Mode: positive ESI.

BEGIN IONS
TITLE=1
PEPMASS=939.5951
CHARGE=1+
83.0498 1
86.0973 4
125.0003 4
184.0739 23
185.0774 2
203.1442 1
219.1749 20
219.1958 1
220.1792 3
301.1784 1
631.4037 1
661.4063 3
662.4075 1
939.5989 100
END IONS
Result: Unknown. Eluted at 7.7 min.

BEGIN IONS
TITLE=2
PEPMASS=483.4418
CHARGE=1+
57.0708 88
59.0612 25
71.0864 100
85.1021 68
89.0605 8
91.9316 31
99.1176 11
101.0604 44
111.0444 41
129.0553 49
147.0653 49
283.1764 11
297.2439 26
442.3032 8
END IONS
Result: Likely formula C30H58O4 ([M+H]+, ion C30H59O4+). Likely class: Fatty Acyls. Eluted at 8.1 min.
Structure candidates for C30H58O4 [M+H]+, most likely first: bis(10-methylundecyl) hexanedioate, CC(C)CCCCCCCCCOC(=O)CCCCC(=O)OCCCCCCCCCC(C)C: 0.24 | didodecyl hexanedioate, CCCCCCCCCCCCOC(=O)CCCCC(=O)OCCCCCCCCCCCC: 0.09 | bis(2-ethyldecyl) hexanedioate, CCCCCCCCC(CC)COC(=O)CCCCC(=O)OCC(CC)CCCCCCCC: 0.05 | bis(2-butyloctyl) hexanedioate, CCCCCCC(CCCC)COC(=O)CCCCC(=O)OCC(CCCC)CCCCCC: 0.04 | none of these: 0.58
Fragment ions: 297.2439: C18H33O3+ | 147.0653: C6H11O4+ | 129.0553: C6H9O3+ | 111.0444: C6H7O2+ | 101.0604: C5H9O2+ | 99.1176: C7H15+ | 85.1021: C6H13+ | 71.0864: C5H11+ | 57.0708: C4H9+

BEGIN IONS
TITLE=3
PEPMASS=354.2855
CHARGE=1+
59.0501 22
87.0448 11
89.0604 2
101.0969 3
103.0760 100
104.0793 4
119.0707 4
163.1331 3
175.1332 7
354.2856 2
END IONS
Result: Likely formula C17H36O6 ([M+NH4]+, ion C17H40NO6+). Likely class: Organooxygen compounds. Eluted at 8.2 min.
Structure candidates for C17H36O6 [M+NH4]+, most likely first: CCCCOCCOCCOCOCCOCCOCCCC: 0.42 | none of these: 0.58
Fragment ions: 354.2856: C17H40NO6+ precursor | 175.1332: C9H19O3+ | 103.0760: C5H11O2+ | 87.0448: C4H7O2+ | 59.0501: C3H7O+

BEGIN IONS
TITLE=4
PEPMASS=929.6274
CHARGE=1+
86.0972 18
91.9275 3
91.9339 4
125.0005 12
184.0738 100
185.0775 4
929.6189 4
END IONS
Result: Not annotated. Eluted at 8.0 min.

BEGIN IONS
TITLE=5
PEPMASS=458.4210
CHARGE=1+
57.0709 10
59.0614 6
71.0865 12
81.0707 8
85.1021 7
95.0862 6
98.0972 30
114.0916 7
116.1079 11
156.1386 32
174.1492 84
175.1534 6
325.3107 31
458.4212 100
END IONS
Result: Ion formula C27H56NO4+; adduct and structure open. Likely class: Fatty Acyls. Eluted at 7.9 min.
Structure candidates for C27H55NO4 [M+H]+, most likely first: CCCCCCCCCCCCCCCCCC(=O)OC(C)CN(CC(C)O)CC(C)O (in silico): 0.12 | none of these: 0.88
Fragment ions: 458.4212: C27H56NO4+ precursor | 325.3107: C21H41O2+ | 174.1492: C9H20NO2+ | 156.1386: C9H18NO+ | 116.1079: C6H14NO+ | 114.0916: C6H12NO+ | 98.0972: C6H12N+ | 95.0862: C7H11+ | 85.1021: C6H13+ | 81.0707: C6H9+ | 71.0865: C5H11+ | 57.0709: C4H9+

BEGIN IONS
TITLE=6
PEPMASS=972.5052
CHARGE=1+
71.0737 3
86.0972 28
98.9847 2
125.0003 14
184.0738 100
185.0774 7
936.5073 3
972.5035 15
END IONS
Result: Unassigned. Eluted at 7.7 min.

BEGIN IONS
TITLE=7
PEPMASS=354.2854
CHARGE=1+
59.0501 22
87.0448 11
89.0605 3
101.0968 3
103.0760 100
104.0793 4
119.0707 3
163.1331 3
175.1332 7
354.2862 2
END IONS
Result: Likely formula C17H36O6 ([M+NH4]+, ion C17H40NO6+). Likely class: Organooxygen compounds. Eluted at 7.7 min.
Structure candidates for C17H36O6 [M+NH4]+, most likely first: CCCCOCCOCCOCOCCOCCOCCCC: 0.42 | none of these: 0.58
Fragment ions: 354.2862: C17H40NO6+ precursor | 175.1332: C9H19O3+ | 103.0760: C5H11O2+ | 87.0448: C4H7O2+ | 59.0501: C3H7O+

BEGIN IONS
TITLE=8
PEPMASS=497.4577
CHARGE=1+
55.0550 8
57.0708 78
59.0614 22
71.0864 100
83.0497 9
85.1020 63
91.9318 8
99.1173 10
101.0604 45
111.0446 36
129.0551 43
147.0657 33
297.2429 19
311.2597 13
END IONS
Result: Ion formula C31H61O4+; adduct and structure open. Likely class: Fatty Acyls. Eluted at 7.9 min.
Fragment ions: 311.2597: C19H35O3+ | 297.2429: C18H33O3+ | 147.0657: C6H11O4+ | 129.0551: C6H9O3+ | 111.0446: C6H7O2+ | 101.0604: C5H9O2+ | 99.1173: C7H15+ | 85.1020: C6H13+ | 83.0497: C5H7O+ | 71.0864: C5H11+ | 57.0708: C4H9+ | 55.0550: C4H7+

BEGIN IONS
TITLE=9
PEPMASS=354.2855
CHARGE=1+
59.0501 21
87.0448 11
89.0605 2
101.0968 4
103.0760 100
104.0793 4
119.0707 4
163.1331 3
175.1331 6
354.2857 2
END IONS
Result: Likely formula C17H36O6 ([M+NH4]+, ion C17H40NO6+). Likely class: Organooxygen compounds. Eluted at 8.0 min.
Structure candidates for C17H36O6 [M+NH4]+, most likely first: CCCCOCCOCCOCOCCOCCOCCCC: 0.42 | none of these: 0.58
Fragment ions: 354.2857: C17H40NO6+ precursor | 175.1331: C9H19O3+ | 103.0760: C5H11O2+ | 87.0448: C4H7O2+ | 59.0501: C3H7O+

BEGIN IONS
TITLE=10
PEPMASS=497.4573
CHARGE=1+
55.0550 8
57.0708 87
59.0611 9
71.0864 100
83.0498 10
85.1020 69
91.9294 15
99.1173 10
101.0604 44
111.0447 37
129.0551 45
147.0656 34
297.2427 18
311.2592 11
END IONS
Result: Ion formula C31H61O4+; adduct and structure open. Eluted at 8.0 min.
Fragment ions: 311.2592: C19H35O3+ | 297.2427: C18H33O3+ | 147.0656: C6H11O4+ | 129.0551: C6H9O3+ | 111.0447: C6H7O2+ | 101.0604: C5H9O2+ | 99.1173: C7H15+ | 85.1020: C6H13+ | 83.0498: C5H7O+ | 71.0864: C5H11+ | 57.0708: C4H9+ | 55.0550: C4H7+

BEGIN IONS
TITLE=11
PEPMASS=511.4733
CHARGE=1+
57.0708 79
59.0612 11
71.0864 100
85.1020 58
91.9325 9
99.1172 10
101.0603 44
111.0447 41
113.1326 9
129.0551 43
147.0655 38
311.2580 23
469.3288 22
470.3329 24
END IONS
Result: Ion formula C32H63O4+; adduct and structure open. Likely class: Fatty Acyls. Eluted at 8.2 min.
Fragment ions: 311.2580: C19H35O3+ | 147.0655: C6H11O4+ | 129.0551: C6H9O3+ | 113.1326: C8H17+ | 111.0447: C6H7O2+ | 101.0603: C5H9O2+ | 99.1172: C7H15+ | 85.1020: C6H13+ | 71.0864: C5H11+ | 57.0708: C4H9+

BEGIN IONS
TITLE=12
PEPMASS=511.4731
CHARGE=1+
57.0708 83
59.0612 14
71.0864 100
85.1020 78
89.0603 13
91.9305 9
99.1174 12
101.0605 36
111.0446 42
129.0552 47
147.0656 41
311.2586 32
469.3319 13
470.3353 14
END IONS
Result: Ion formula C32H63O4+; adduct and structure open. Likely class: Fatty Acyls. Eluted at 8.0 min.
Fragment ions: 311.2586: C19H35O3+ | 147.0656: C6H11O4+ | 129.0552: C6H9O3+ | 111.0446: C6H7O2+ | 101.0605: C5H9O2+ | 99.1174: C7H15+ | 85.1020: C6H13+ | 71.0864: C5H11+ | 57.0708: C4H9+

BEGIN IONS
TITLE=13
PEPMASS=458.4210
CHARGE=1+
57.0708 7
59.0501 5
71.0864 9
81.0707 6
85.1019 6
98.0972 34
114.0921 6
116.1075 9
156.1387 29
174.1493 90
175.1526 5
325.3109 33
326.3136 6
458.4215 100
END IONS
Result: Ion formula C27H56NO4+; adduct and structure open. Likely class: Fatty Acyls. Eluted at 8.1 min.
Fragment ions: 458.4215: C27H56NO4+ precursor | 325.3109: C21H41O2+ | 174.1493: C9H20NO2+ | 156.1387: C9H18NO+ | 116.1075: C6H14NO+ | 114.0921: C6H12NO+ | 98.0972: C6H12N+ | 85.1019: C6H13+ | 81.0707: C6H9+ | 71.0864: C5H11+ | 59.0501: C3H7O+ | 57.0708: C4H9+

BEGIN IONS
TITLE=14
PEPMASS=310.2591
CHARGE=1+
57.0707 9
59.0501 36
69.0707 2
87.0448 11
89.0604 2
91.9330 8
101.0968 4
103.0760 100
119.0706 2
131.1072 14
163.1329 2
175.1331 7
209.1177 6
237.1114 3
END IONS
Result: Likely formula C15H32O5 ([M+NH4]+, ion C15H36NO5+). Likely class: Organooxygen compounds. Eluted at 7.9 min.
Structure candidates for C15H32O5 [M+NH4]+, most likely first: CCCCOCCOCCOCOCCOCCCC (in silico): 0.19 | none of these: 0.81
Fragment ions: 131.1072: C7H15O2+ | 103.0760: C5H11O2+ | 87.0448: C4H7O2+ | 59.0501: C3H7O+ | 57.0707: C4H9+

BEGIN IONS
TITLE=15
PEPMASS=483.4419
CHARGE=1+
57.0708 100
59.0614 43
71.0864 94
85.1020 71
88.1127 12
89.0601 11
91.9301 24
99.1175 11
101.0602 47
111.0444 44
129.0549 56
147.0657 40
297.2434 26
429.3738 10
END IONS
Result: Likely formula C30H58O4 ([M+H]+, ion C30H59O4+). Likely class: Fatty Acyls. Eluted at 8.0 min.
Structure candidates for C30H58O4 [M+H]+, most likely first: bis(10-methylundecyl) hexanedioate, CC(C)CCCCCCCCCOC(=O)CCCCC(=O)OCCCCCCCCCC(C)C: 0.24 | didodecyl hexanedioate, CCCCCCCCCCCCOC(=O)CCCCC(=O)OCCCCCCCCCCCC: 0.09 | bis(2-ethyldecyl) hexanedioate, CCCCCCCCC(CC)COC(=O)CCCCC(=O)OCC(CC)CCCCCCCC: 0.05 | bis(2-butyloctyl) hexanedioate, CCCCCCC(CCCC)COC(=O)CCCCC(=O)OCC(CCCC)CCCCCC: 0.04 | none of these: 0.58
Fragment ions: 297.2434: C18H33O3+ | 147.0657: C6H11O4+ | 129.0549: C6H9O3+ | 111.0444: C6H7O2+ | 101.0602: C5H9O2+ | 99.1175: C7H15+ | 85.1020: C6H13+ | 71.0864: C5H11+ | 57.0708: C4H9+

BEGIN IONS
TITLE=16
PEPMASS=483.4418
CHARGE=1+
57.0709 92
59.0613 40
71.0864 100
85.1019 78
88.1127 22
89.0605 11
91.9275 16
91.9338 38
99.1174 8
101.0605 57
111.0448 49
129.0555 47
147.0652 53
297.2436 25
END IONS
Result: Likely formula C30H58O4 ([M+H]+, ion C30H59O4+). Likely class: Fatty Acyls. Eluted at 7.8 min.
Structure candidates for C30H58O4 [M+H]+, most likely first: bis(10-methylundecyl) hexanedioate, CC(C)CCCCCCCCCOC(=O)CCCCC(=O)OCCCCCCCCCC(C)C: 0.24 | didodecyl hexanedioate, CCCCCCCCCCCCOC(=O)CCCCC(=O)OCCCCCCCCCCCC: 0.09 | bis(2-ethyldecyl) hexanedioate, CCCCCCCCC(CC)COC(=O)CCCCC(=O)OCC(CC)CCCCCCCC: 0.05 | bis(2-butyloctyl) hexanedioate, CCCCCCC(CCCC)COC(=O)CCCCC(=O)OCC(CCCC)CCCCCC: 0.04 | none of these: 0.58
Fragment ions: 297.2436: C18H33O3+ | 147.0652: C6H11O4+ | 129.0555: C6H9O3+ | 111.0448: C6H7O2+ | 101.0605: C5H9O2+ | 99.1174: C7H15+ | 85.1019: C6H13+ | 71.0864: C5H11+ | 57.0709: C4H9+

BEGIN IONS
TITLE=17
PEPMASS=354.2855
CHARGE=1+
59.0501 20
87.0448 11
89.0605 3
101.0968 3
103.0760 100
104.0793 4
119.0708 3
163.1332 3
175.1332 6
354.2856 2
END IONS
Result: Likely formula C17H36O6 ([M+NH4]+, ion C17H40NO6+). Likely class: Organooxygen compounds. Eluted at 7.9 min.
Structure candidates for C17H36O6 [M+NH4]+, most likely first: CCCCOCCOCCOCOCCOCCOCCCC: 0.42 | none of these: 0.58
Fragment ions: 354.2856: C17H40NO6+ precursor | 175.1332: C9H19O3+ | 103.0760: C5H11O2+ | 87.0448: C4H7O2+ | 59.0501: C3H7O+

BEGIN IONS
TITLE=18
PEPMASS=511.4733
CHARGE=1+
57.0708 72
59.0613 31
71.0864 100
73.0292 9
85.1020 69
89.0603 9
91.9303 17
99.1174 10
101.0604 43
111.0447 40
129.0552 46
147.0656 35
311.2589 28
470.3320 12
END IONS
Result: Ion formula C32H63O4+; adduct and structure open. Likely class: Fatty Acyls. Eluted at 7.9 min.
Fragment ions: 311.2589: C19H35O3+ | 147.0656: C6H11O4+ | 129.0552: C6H9O3+ | 111.0447: C6H7O2+ | 101.0604: C5H9O2+ | 99.1174: C7H15+ | 85.1020: C6H13+ | 73.0292: C3H5O2+ | 71.0864: C5H11+ | 57.0708: C4H9+

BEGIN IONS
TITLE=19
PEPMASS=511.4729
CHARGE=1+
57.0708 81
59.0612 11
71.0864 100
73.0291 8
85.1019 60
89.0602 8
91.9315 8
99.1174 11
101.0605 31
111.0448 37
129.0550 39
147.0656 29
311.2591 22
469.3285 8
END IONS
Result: Ion formula C32H63O4+; adduct and structure open. Likely class: Fatty Acyls. Eluted at 7.7 min.
Fragment ions: 311.2591: C19H35O3+ | 147.0656: C6H11O4+ | 129.0550: C6H9O3+ | 111.0448: C6H7O2+ | 101.0605: C5H9O2+ | 99.1174: C7H15+ | 85.1019: C6H13+ | 73.0291: C3H5O2+ | 71.0864: C5H11+ | 57.0708: C4H9+

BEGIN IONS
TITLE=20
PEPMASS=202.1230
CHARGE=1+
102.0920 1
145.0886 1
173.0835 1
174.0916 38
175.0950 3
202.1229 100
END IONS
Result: Ion formula C13H16NO+; adduct and structure open. Likely class: Quinolines and derivatives. Eluted at 7.8 min.
Fragment ions: 202.1229: C13H16NO+ precursor | 174.0916: C11H12NO+ (C2H4 lost)

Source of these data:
Species: Homo sapiens
Acquired on: Q-Exactive
Preparation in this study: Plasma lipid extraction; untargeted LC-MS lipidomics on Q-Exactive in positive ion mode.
Clinical group: early-stage lung cancer
Material: plasma
Method: positive mode LC-MS, Q-Exactive
Data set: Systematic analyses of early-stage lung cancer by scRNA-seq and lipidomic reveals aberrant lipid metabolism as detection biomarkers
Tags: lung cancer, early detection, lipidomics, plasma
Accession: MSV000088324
